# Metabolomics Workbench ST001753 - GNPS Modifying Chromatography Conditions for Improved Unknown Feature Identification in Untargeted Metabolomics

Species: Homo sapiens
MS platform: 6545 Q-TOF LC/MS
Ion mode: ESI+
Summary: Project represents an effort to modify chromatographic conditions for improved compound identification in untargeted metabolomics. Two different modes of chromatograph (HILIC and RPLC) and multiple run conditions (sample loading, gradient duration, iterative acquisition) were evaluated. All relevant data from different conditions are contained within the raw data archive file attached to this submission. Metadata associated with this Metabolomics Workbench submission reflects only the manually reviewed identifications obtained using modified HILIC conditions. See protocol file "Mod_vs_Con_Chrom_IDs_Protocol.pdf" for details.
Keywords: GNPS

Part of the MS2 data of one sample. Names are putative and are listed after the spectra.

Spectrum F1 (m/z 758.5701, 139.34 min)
major, > 20 %: 184.0722 [C5H15NO4P+], 758.5704 [C42H81NO8P+ (precursor)]
minor, ≤ 20 %: 46.0646 [C2H8N+], 64.9775, 90.9726, 97.0779, 158.9600, 184.8567, 185.0759, 232.1262, 341.0135, 503.1017, 557.8557, 658.7756, 675.1719, 690.9276, 713.7255, 740.6968
Spectrum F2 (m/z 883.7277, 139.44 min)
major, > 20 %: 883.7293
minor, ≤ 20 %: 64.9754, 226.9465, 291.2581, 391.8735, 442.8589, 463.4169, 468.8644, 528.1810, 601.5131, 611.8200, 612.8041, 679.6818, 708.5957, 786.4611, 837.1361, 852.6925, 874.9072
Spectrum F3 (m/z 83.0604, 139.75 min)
major, > 20 %: 41.0392 [C3H5+], 55.0544, 83.0609 [C4H7N2+ (precursor)]
minor, ≤ 20 %: 42.0339 [C2H4N+], 43.0559, 53.0386, 53.9412, 54.9479, 56.0483 [C3H6N+], 65.9391, 68.0377

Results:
F1 (758.5701): Lipid: PC 34:2 (C42H80NO8P, [M+H]+).
F2 (883.7277): Unassigned.
F3 (83.0604): Ion C4H7N2+, likely [M+H]+ of C4H6N2; structure open.
